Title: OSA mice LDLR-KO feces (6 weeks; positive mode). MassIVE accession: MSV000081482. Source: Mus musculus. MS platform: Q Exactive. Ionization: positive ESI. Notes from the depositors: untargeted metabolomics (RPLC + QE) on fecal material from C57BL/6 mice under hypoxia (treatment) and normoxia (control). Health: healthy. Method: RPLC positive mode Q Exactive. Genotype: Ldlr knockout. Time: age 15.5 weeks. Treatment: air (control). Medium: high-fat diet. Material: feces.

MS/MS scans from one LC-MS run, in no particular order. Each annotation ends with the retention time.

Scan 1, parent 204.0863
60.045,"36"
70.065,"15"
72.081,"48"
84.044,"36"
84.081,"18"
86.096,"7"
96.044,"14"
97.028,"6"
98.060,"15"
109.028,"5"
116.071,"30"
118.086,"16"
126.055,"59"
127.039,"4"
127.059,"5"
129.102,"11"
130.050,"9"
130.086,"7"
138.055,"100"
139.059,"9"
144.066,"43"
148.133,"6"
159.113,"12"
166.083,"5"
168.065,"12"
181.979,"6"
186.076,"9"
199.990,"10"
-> The ion is C8H14NO5+. Class: Organooxygen compounds. May be an in-source fragment. Confidence 1.00. Retention 0.4 min.
Peak formulas, by exact mass: 60.045: C2H6NO+ (loss of C6H8O4); 70.065: C4H8N+ (loss of C4H6O5); 72.081: C4H10N+ (loss of C4H4O5); 84.044: C4H6NO+ (loss of C4H8O4); 84.081: C5H10N+ (loss of C3H4O5); 86.096: C5H12N+ (loss of C3H2O5); 96.044: C5H6NO+ (loss of C3H8O4); 97.028: C5H5O2+ (loss of C3H9NO3); 98.060: C5H8NO+ (loss of C3H6O4); 109.028: C6H5O2+ (loss of C2H9NO3); 116.071: C5H10NO2+ (loss of C3H4O3); 118.086: C5H12NO2+ (loss of C3H2O3); 126.055: C6H8NO2+ (loss of C2H6O3); 127.039: C6H7O3+ (loss of C2H7NO2); 130.050: C5H8NO3+ (loss of C3H6O2); 130.086: C6H12NO2+ (loss of C2H2O3); 138.055: C7H8NO2+ (loss of CH6O3); 144.066: C6H10NO3+ (loss of C2H4O2); 168.065: C8H10NO3+ (loss of 2 H2O); 186.076: C8H12NO4+ (loss of H2O)

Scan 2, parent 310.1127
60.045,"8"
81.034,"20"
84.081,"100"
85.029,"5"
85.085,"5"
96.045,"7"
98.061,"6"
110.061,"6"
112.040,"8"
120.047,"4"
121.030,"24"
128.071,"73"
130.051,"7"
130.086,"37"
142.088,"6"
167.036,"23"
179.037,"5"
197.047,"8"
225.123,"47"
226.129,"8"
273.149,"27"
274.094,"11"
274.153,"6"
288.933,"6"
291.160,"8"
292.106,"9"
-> C11H20NO9+; most likely C11H19NO9 as [M+H]+. No structure assigned. Class: Organooxygen compounds. Confidence 0.97. Retention 0.3 min.
Peak formulas, by exact mass: 60.045: C2H6NO+; 81.034: C5H5O+; 84.081: C5H10N+; 85.029: C4H5O2+; 96.045: C5H6NO+; 98.061: C5H8NO+; 110.061: C6H8NO+; 112.040: C5H6NO2+ (loss of C6H14O7); 128.071: C6H10NO2+ (loss of C5H10O7); 130.086: C6H12NO2+ (loss of C5H8O7)
Candidates for C11H19NO9 [M+H]+, with the chance of each: N-acetylneuraminate, CC(=O)NC1C(O)CC(O)(C(=O)O)OC1C(O)C(O)CO 24%; CC(=O)NC(C(O)C(O)CO)C1OC(O)(C(=O)O)CC1O 15%; Aceneuramic acid, CC(=O)NC(C(O)CC(=O)C(=O)O)C(O)C(O)C(O)CO 8%; something else 53%

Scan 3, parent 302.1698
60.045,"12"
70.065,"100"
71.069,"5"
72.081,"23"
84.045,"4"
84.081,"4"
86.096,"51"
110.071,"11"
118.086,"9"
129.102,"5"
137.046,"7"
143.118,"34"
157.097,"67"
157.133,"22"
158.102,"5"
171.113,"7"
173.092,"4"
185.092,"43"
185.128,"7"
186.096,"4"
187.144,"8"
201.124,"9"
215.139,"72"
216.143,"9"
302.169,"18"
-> C13H24N3O5+; most likely C13H23N3O5 as [M+H]+. No structure assigned. Confidence 0.99. Retention 0.6 min.
Peak formulas, by exact mass: 60.045: C2H6NO+; 70.065: C4H8N+; 72.081: C4H10N+; 84.045: C4H6NO+; 84.081: C5H10N+; 86.096: C5H12N+; 110.071: C5H8N3+ (loss of C8H16O5); 118.086: C5H12NO2+ (loss of C8H12N2O3); 129.102: C6H13N2O+ (loss of C7H11NO4); 143.118: C7H15N2O+ (loss of C6H9NO4); 157.097: C7H13N2O2+ (loss of C6H11NO3); 157.133: C8H17N2O+ (loss of C5H7NO4); 171.113: C8H15N2O2+ (loss of C5H9NO3); 173.092: C7H13N2O3+ (loss of C6H11NO2); 185.092: C8H13N2O3+ (loss of C5H11NO2); 185.128: C9H17N2O2+ (loss of C4H7NO3); 187.144: C9H19N2O2+ (loss of C4H5NO3); 201.124: C9H17N2O3+ (loss of C4H7NO2); 215.139: C10H19N2O3+ (loss of C3H5NO2); 302.169: C13H24N3O5+ precursor
Candidates for C13H23N3O5 [M+H]+, with the chance of each: Ser-Pro-Val, CC(C)C(NC(=O)C1CCCN1C(=O)C(N)CO)C(=O)O 9%; Pro-Ser-Val, CC(C)C(NC(=O)C(CO)NC(=O)C1CCCN1)C(=O)O 5%; something else 86%

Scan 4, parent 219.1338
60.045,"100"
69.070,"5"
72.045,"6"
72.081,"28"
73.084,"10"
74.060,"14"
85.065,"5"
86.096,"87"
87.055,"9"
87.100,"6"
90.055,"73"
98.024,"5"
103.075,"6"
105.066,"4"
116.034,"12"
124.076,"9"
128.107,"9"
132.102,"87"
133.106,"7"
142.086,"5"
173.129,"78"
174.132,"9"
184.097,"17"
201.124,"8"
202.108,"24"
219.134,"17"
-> [M+H]+ of C9H18N2O4. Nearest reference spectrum Serylleucine, O=C(NC(CC(C)C)C(=O)O)C(N)CO; the fit is partial, so an isomer is as likely. The isomer Ser-Ile (CCC(C)C(NC(=O)C(N)CO)C(=O)O) fits about as well. Class: Carboxylic acids and derivatives. Retention 0.6 min.
Peak formulas, by exact mass: 60.045: C2H6NO+ (loss of C7H13NO3); 69.070: C5H9+ (loss of C4H10N2O4); 72.081: C4H10N+ (loss of C5H9NO4); 74.060: C3H8NO+ (loss of C6H11NO3); 86.096: C5H12N+ (loss of C4H7NO4); 87.055: C3H7N2O+ (loss of C6H12O3); 105.066: C3H9N2O2+ (loss of C6H10O2); 128.107: C7H14NO+ (loss of C2H5NO3); 132.102: C6H14NO2+ (loss of C3H5NO2); 173.129: C8H17N2O2+ (loss of CH2O2); 201.124: C9H17N2O3+ (loss of H2O); 219.134: C9H19N2O4+ precursor

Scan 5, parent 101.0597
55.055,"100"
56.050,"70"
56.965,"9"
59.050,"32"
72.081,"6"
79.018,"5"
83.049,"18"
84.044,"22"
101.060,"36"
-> C5H9O2+; most likely C5H8O2 as [M+H]+. No structure assigned. Confidence 0.98. Retention 0.3 min.
Peak formulas, by exact mass: 55.055: C4H7+ (loss of CH2O2); 59.050: C3H7O+ (loss of C2H2O); 83.049: C5H7O+ (loss of H2O); 101.060: C5H9O2+ precursor
Candidates for C5H8O2 [M+H]+, with the chance of each: 5-valerolactone, O=C1CCCCO1 49%; 4-pentenoic acid, C=CCCC(=O)O 5%; Gamma-Valerolactone, CC1CCC(=O)O1 5%; Glutaraldehyde, O=CCCCC=O 3%; something else 38%

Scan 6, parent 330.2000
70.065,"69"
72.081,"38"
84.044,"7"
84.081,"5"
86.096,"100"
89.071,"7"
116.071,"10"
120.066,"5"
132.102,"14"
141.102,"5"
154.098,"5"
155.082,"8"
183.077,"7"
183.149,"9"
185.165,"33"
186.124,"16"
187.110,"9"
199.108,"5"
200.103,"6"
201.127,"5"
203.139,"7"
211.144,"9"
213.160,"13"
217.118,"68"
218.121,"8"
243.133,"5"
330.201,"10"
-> C15H28N3O5+; most likely C15H27N3O5 as [M+H]+. No structure assigned. Confidence 0.98. Retention 1.0 min.
Peak formulas, by exact mass: 70.065: C4H8N+; 72.081: C4H10N+; 84.044: C4H6NO+; 84.081: C5H10N+; 86.096: C5H12N+; 89.071: C3H9N2O+; 116.071: C5H10NO2+; 120.066: C4H10NO3+; 132.102: C6H14NO2+ (loss of C9H14N2O3); 141.102: C7H13N2O+ (loss of C8H15NO4); 154.098: C7H12N3O+ (loss of C8H16O4); 155.082: C7H11N2O2+ (loss of C8H17NO3); 183.077: C8H11N2O3+ (loss of C7H17NO2); 183.149: C10H19N2O+ (loss of C5H9NO4); 185.165: C10H21N2O+ (loss of C5H7NO4); 186.124: C8H16N3O2+ (loss of C7H12O3); 187.110: C13H15O+ (loss of C2H13N3O4); 199.108: C9H15N2O3+ (loss of C6H13NO2); 200.103: C8H14N3O3+ (loss of C7H14O2); 201.127: C14H17O+ (loss of CH11N3O4); 203.139: C9H19N2O3+ (loss of C6H9NO2); 211.144: C11H19N2O2+ (loss of C4H9NO3); 213.160: C11H21N2O2+ (loss of C4H7NO3); 217.118: C9H17N2O4+ (loss of C6H11NO); 243.133: C11H19N2O4+ (loss of C4H9NO); 330.201: C15H28N3O5+ precursor
Candidates for C15H27N3O5 [M+H]+, with the chance of each: Ile-Pro-Thr, CCC(C)C(N)C(=O)N1CCCC1C(=O)NC(C(=O)O)C(C)O 10%; Leu-Pro-Thr, CC(C)CC(N)C(=O)N1CCCC1C(=O)NC(C(=O)O)C(C)O 6%; something else 84%

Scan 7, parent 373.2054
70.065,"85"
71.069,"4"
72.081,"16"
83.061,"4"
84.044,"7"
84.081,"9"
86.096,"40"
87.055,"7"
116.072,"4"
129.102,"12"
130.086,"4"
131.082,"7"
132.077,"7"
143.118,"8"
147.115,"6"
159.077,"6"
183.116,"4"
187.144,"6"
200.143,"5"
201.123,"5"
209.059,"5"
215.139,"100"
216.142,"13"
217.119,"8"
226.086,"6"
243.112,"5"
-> C16H29N4O6+; most likely C16H28N4O6 as [M+H]+. No structure assigned. Confidence 0.91. Retention 0.7 min.
Peak formulas, by exact mass: 70.065: C4H8N+; 72.081: C4H10N+; 83.061: C4H7N2+; 84.044: C4H6NO+; 84.081: C5H10N+; 86.096: C5H12N+; 87.055: C3H7N2O+; 129.102: C6H13N2O+; 130.086: C6H12NO2+; 131.082: C5H11N2O2+; 132.077: C4H10N3O2+; 143.118: C7H15N2O+; 159.077: C6H11N2O3+; 183.116: C14H15+ (loss of C2H14N4O6); 187.144: C9H19N2O2+ (loss of C7H10N2O4); 200.143: C14H18N+ (loss of C2H11N3O6); 201.123: C9H17N2O3+ (loss of C7H12N2O3); 215.139: C10H19N2O3+ (loss of C6H10N2O3); 217.119: C9H17N2O4+ (loss of C7H12N2O2); 226.086: C14H12NO2+ (loss of C2H17N3O4); 243.112: C14H15N2O2+ (loss of C2H14N2O4)

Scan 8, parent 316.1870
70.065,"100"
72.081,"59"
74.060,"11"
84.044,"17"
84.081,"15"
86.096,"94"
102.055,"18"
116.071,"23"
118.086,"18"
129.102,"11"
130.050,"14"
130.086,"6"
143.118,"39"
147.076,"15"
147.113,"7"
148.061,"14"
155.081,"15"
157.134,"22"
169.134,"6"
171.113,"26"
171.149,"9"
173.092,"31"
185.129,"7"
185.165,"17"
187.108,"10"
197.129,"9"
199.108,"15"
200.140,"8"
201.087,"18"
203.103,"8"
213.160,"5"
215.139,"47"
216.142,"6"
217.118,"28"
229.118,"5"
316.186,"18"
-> C14H26N3O5+; most likely C14H25N3O5 as [M+H]+. No structure assigned. Confidence 0.95. Retention 0.6 min.
Peak formulas, by exact mass: 70.065: C4H8N+; 72.081: C4H10N+; 74.060: C3H8NO+; 84.044: C4H6NO+; 84.081: C5H10N+; 86.096: C5H12N+; 102.055: C4H8NO2+; 116.071: C5H10NO2+; 118.086: C5H12NO2+ (loss of C9H14N2O3); 129.102: C6H13N2O+ (loss of C8H13NO4); 130.050: C5H8NO3+ (loss of C9H18N2O2); 130.086: C6H12NO2+ (loss of C8H14N2O3); 143.118: C7H15N2O+ (loss of C7H11NO4); 147.076: C5H11N2O3+ (loss of C9H15NO2); 147.113: C6H15N2O2+ (loss of C8H11NO3); 148.061: C5H10NO4+ (loss of C9H16N2O); 155.081: C7H11N2O2+ (loss of C7H15NO3); 157.134: C8H17N2O+ (loss of C6H9NO4); 169.134: C9H17N2O+ (loss of C5H9NO4); 171.113: C8H15N2O2+ (loss of C6H11NO3); 171.149: C9H19N2O+ (loss of C5H7NO4); 173.092: C7H13N2O3+ (loss of C7H13NO2); 185.129: C9H17N2O2+ (loss of C5H9NO3); 185.165: C10H21N2O+ (loss of C4H5NO4); 187.108: C8H15N2O3+ (loss of C6H11NO2); 197.129: C10H17N2O2+ (loss of C4H9NO3); 199.108: C9H15N2O3+ (loss of C5H11NO2); 200.140: C9H18N3O2+ (loss of C5H8O3); 201.087: C8H13N2O4+ (loss of C6H13NO); 203.103: C8H15N2O4+ (loss of C6H11NO); 213.160: C11H21N2O2+ (loss of C3H5NO3); 215.139: C10H19N2O3+ (loss of C4H7NO2); 217.118: C9H17N2O4+ (loss of C5H9NO); 229.118: C10H17N2O4+ (loss of C4H9NO); 316.186: C14H26N3O5+ precursor

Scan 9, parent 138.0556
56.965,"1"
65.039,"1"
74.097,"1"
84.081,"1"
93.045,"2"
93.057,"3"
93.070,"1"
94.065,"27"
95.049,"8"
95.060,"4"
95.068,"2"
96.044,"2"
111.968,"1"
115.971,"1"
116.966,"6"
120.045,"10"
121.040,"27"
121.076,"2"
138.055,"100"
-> The ion is C7H8NO2+. Confidence 1.00. Retention 0.8 min.
Peak formulas, by exact mass: 65.039: C5H5+ (loss of C2H3NO2); 94.065: C6H8N+ (loss of CO2); 95.049: C6H7O+ (loss of HNCO); 96.044: C5H6NO+ (loss of C2H2O); 120.045: C7H6NO+ (loss of H2O); 138.055: C7H8NO2+ precursor

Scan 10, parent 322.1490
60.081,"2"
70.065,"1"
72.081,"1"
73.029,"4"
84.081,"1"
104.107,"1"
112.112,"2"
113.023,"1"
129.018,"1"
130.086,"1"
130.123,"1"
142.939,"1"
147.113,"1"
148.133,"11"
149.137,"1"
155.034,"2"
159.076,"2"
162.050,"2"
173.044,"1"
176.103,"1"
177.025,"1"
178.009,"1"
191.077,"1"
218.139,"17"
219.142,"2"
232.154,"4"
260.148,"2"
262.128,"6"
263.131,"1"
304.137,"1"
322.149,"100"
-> Best ion formula, uncertain: C13H24NO8+. Confidence 0.75. Retention 0.4 min.
Peak formulas, by exact mass: 60.081: C3H10N+; 70.065: C4H8N+; 72.081: C4H10N+; 73.029: C3H5O2+; 84.081: C5H10N+; 104.107: C5H14NO+; 112.112: C7H14N+; 113.023: C5H5O3+; 129.018: C5H5O4+ (loss of C8H19NO4); 130.086: C6H12NO2+ (loss of C7H12O6); 130.123: C7H16NO+ (loss of C6H8O7); 148.133: C7H18NO2+ (loss of C6H6O6); 155.034: C7H7O4+ (loss of C6H17NO4); 173.044: C7H9O5+ (loss of C6H15NO3); 218.139: C10H20NO4+ (loss of C3H4O4); 232.154: C11H22NO4+ (loss of C2H2O4); 260.148: C12H22NO5+ (loss of CH2O3); 262.128: C11H20NO6+ (loss of C2H4O2); 304.137: C13H22NO7+ (loss of H2O); 322.149: C13H24NO8+ precursor

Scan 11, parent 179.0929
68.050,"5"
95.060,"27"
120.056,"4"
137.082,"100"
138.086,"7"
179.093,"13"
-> The ion is C8H11N4O+. Confidence 1.00. Retention 0.0 min.
Peak formulas, by exact mass: 68.050: C4H6N+ (loss of C4H5N3O); 95.060: C5H7N2+ (loss of C3H4N2O); 120.056: C6H6N3+ (loss of C2H5NO); 137.082: C6H9N4+ (loss of C2H2O); 179.093: C8H11N4O+ precursor

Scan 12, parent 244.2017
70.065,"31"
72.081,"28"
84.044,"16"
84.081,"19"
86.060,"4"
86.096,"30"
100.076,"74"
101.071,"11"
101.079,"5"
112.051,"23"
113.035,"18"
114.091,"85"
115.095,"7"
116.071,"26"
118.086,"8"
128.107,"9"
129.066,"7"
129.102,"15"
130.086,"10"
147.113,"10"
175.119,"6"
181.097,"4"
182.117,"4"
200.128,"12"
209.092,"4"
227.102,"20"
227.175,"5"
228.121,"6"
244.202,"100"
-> The ion is C12H26N3O2+. Confidence 0.95. Retention 0.5 min.
Peak formulas, by exact mass: 70.065: C4H8N+ (loss of C8H18N2O2); 72.081: C4H10N+ (loss of C8H16N2O2); 84.044: C4H6NO+ (loss of C8H20N2O); 84.081: C5H10N+ (loss of C7H16N2O2); 86.060: C4H8NO+ (loss of C8H18N2O); 86.096: C5H12N+ (loss of C7H14N2O2); 100.076: C5H10NO+ (loss of C7H16N2O); 101.071: C4H9N2O+ (loss of C8H17NO); 112.051: C4H6N3O+ (loss of C8H20O); 113.035: C4H5N2O2+ (loss of C8H21N); 114.091: C6H12NO+ (loss of C6H14N2O); 116.071: C5H10NO2+ (loss of C7H16N2); 118.086: C5H12NO2+ (loss of C7H14N2); 128.107: C7H14NO+ (loss of C5H12N2O); 129.066: C5H9N2O2+ (loss of C7H17N); 129.102: C6H13N2O+ (loss of C6H13NO); 130.086: C6H12NO2+ (loss of C6H14N2); 147.113: C6H15N2O2+ (loss of C6H11N); 227.175: C12H23N2O2+ (loss of NH3); 244.202: C12H26N3O2+ precursor

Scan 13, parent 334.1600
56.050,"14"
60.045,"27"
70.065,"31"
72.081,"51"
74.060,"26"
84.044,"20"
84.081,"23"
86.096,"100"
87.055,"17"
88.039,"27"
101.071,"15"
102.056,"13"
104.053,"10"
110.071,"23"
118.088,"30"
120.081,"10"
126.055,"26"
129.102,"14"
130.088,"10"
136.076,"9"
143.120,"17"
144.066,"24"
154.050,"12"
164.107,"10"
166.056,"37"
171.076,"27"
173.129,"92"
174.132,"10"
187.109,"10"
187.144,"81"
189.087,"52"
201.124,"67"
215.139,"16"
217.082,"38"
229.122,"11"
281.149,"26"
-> C13H24N3O7+; most likely C13H23N3O7 as [M+H]+. No structure assigned. Confidence 0.99. Retention 0.5 min.
Peak formulas, by exact mass: 56.050: C3H6N+; 60.045: C2H6NO+; 70.065: C4H8N+; 72.081: C4H10N+; 74.060: C3H8NO+; 84.044: C4H6NO+; 84.081: C5H10N+; 86.096: C5H12N+; 87.055: C3H7N2O+; 88.039: C3H6NO2+; 101.071: C4H9N2O+; 102.056: C4H8NO2+; 110.071: C5H8N3+; 120.081: C8H10N+; 126.055: C6H8NO2+; 129.102: C6H13N2O+; 136.076: C8H10NO+ (loss of C5H14N2O6); 144.066: C6H10NO3+ (loss of C7H14N2O4); 154.050: C7H8NO3+ (loss of C6H16N2O4); 164.107: C10H14NO+ (loss of C3H10N2O6); 171.076: C7H11N2O3+ (loss of C6H13NO4); 173.129: C8H17N2O2+ (loss of C5H7NO5); 187.109: C8H15N2O3+ (loss of C5H9NO4); 187.144: C9H19N2O2+ (loss of C4H5NO5); 189.087: C7H13N2O4+ (loss of C6H11NO3); 201.124: C9H17N2O3+ (loss of C4H7NO4); 215.139: C10H19N2O3+ (loss of C3H5NO4); 217.082: C8H13N2O5+ (loss of C5H11NO2)

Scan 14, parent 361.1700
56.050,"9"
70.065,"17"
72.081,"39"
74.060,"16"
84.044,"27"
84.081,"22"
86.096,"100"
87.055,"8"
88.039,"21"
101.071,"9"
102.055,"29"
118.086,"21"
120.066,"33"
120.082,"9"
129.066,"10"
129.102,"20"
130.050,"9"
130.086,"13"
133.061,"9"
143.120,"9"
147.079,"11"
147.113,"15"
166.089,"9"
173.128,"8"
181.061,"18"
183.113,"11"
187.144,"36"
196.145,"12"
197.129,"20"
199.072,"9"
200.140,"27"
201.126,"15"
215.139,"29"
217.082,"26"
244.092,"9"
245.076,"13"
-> C14H25N4O7+; most likely C14H24N4O7 as [M+H]+. No structure assigned. Confidence 0.92. Retention 0.5 min.
Peak formulas, by exact mass: 56.050: C3H6N+; 70.065: C4H8N+; 72.081: C4H10N+; 74.060: C3H8NO+; 84.044: C4H6NO+; 84.081: C5H10N+; 86.096: C5H12N+; 87.055: C3H7N2O+; 88.039: C3H6NO2+; 101.071: C4H9N2O+; 102.055: C4H8NO2+; 118.086: C5H12NO2+; 120.066: C4H10NO3+; 129.066: C5H9N2O2+; 129.102: C6H13N2O+; 130.050: C5H8NO3+; 130.086: C6H12NO2+; 133.061: C4H9N2O3+; 147.079: C8H9N3+•; 147.113: C6H15N2O2+; 173.128: C8H17N2O2+ (loss of C6H8N2O5); 181.061: C8H9N2O3+ (loss of C6H16N2O4); 183.113: C9H15N2O2+ (loss of C5H10N2O5); 187.144: C9H19N2O2+ (loss of C5H6N2O5); 196.145: C10H18N3O+ (loss of C4H7NO6); 197.129: C10H17N2O2+ (loss of C4H8N2O5); 199.072: C8H11N2O4+ (loss of C6H14N2O3); 200.140: C9H18N3O2+ (loss of C5H7NO5); 201.126: C12H15N3+•; 215.139: C10H19N2O3+ (loss of C4H6N2O4); 217.082: C8H13N2O5+ (loss of C6H12N2O2); 244.092: C9H14N3O5+ (loss of C5H11NO2); 245.076: C9H13N2O6+ (loss of C5H12N2O)
